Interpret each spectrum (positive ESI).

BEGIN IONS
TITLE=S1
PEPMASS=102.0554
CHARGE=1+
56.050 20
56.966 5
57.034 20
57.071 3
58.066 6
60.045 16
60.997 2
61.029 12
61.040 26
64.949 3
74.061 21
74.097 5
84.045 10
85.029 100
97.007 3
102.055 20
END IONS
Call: The ion is C4H8NO2+. Elutes at 6.9 min.

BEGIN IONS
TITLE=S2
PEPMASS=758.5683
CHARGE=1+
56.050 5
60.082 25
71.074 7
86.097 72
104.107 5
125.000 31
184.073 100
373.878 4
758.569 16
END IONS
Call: [M+H]+ of PC 34:2, C42H80NO8P (rule-based lipid annotation). Only the total of carbons and double bonds is known. Elutes at 6.8 min.

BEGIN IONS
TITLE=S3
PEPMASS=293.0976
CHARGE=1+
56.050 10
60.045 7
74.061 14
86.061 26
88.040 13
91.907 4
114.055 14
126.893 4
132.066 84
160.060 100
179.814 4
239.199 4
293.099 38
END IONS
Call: EDTA, C10H16N2O8, [M+H]+, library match (level 2). SMILES O=C(O)CN(CCN(CC(=O)O)CC(=O)O)CC(=O)O. Belongs to Carboxylic acids and derivatives. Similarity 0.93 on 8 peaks. Elutes at 6.8 min.

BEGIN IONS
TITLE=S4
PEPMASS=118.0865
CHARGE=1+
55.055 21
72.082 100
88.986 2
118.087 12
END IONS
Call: The ion is C5H12NO2+. Elutes at 6.7 min.

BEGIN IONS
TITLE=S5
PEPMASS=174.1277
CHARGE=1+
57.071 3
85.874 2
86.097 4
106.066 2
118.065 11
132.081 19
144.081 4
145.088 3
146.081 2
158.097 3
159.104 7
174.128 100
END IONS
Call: [M+H]+ of 2,2,4-Trimethyl-1,2-dihydroquinoline (C12H15N); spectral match. N1c2ccccc2C(C)=CC1(C)C A positional isomer or stereoisomer could give the same spectrum. Class: Organoheterocyclic compounds / Quinolines and derivatives. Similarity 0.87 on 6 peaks. Elutes at 6.8 min.

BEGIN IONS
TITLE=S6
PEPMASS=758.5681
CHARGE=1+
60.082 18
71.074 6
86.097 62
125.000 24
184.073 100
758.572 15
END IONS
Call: Fragments are those of a phosphatidylcholine. Mass fits PC 34:2, C42H80NO8P, as [M+H]+. Sum composition; the individual chains are not resolved. Elutes at 6.9 min.

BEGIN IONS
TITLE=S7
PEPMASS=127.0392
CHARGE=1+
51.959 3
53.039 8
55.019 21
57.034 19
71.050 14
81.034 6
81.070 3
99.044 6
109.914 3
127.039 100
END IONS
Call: The ion is C6H7O3+. Likely class: Pyrans. Elutes at 7.1 min.

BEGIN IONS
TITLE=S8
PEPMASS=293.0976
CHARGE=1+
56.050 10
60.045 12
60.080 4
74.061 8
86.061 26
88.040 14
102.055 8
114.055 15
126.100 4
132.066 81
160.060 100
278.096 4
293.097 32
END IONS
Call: Putatively EDTA (C10H16N2O8, [M+H]+): O=C(O)CN(CCN(CC(=O)O)CC(=O)O)CC(=O)O. Class: Organic acids and derivatives > Carboxylic acids and derivatives. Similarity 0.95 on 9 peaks. Elutes at 6.9 min.

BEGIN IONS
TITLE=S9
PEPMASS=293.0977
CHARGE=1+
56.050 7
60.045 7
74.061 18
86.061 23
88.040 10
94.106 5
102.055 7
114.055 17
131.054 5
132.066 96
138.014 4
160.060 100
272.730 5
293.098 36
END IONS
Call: EDTA, C10H16N2O8, [M+H]+, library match (level 2). SMILES C(=O)(O)CN(CCN(CC(=O)O)CC(=O)O)CC(=O)O. Class: Organic acids and derivatives / Carboxylic acids and derivatives. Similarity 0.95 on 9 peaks. Elutes at 6.6 min.

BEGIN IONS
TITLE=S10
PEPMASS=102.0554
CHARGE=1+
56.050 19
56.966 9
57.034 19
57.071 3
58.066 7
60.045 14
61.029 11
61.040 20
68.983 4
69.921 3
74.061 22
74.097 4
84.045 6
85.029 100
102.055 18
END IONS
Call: The ion is C4H8NO2+. Elutes at 6.7 min.

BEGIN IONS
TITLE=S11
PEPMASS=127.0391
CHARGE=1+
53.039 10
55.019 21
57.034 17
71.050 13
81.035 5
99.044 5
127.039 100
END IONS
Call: The ion is C6H7O3+. Likely class: Pyrans. Elutes at 6.9 min.

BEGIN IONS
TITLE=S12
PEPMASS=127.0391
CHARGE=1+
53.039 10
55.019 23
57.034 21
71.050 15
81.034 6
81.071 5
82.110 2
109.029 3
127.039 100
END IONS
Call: The ion is C6H7O3+. Likely class: Pyrans. Elutes at 7.0 min.

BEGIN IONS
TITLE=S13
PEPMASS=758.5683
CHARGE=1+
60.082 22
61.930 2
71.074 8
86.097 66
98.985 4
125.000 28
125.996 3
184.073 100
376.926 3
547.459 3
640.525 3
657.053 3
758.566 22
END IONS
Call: Lipid: PC 34:2 (C42H80NO8P, [M+H]+). Elutes at 7.0 min.

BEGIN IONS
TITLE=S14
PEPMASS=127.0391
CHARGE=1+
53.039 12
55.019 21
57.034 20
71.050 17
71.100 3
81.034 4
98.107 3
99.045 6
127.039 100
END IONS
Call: The ion is C6H7O3+. Likely class: Pyrans. Elutes at 6.7 min.

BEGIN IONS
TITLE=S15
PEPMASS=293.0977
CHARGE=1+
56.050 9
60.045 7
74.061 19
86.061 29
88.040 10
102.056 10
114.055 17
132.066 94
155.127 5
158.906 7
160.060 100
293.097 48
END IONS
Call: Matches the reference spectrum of EDTA. Formula C10H16N2O8, ion [M+H]+, structure N(CCN(CC(=O)O)CC(=O)O)(CC(=O)O)CC(=O)O. Compound class: Carboxylic acids and derivatives. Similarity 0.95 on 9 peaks. Elutes at 7.0 min.

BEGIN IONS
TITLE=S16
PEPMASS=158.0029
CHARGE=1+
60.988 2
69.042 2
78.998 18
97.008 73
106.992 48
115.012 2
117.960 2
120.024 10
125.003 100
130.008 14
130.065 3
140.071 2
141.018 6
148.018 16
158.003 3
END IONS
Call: Unassigned. Elutes at 6.9 min.

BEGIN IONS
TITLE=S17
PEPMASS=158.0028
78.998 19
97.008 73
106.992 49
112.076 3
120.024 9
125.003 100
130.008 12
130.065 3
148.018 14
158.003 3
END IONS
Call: Unassigned. Elutes at 6.8 min.

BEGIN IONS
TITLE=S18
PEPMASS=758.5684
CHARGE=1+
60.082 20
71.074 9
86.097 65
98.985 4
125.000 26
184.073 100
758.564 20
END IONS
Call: Level 3: PC 34:2 | C42H80NO8P | [M+H]+. Sum composition; the individual chains are not resolved. Elutes at 6.6 min.

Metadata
Organism or sample type: Mus musculus
Instrument: Q Exactive
Preparation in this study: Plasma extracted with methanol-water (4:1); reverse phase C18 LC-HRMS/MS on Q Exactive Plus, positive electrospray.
Sample: extract: methanol-water (4:1); treatment: antibiotics; method: C18 positive, Q Exactive Plus; material: blood plasma; strain: C57Bl/6j; health: healthy
Title: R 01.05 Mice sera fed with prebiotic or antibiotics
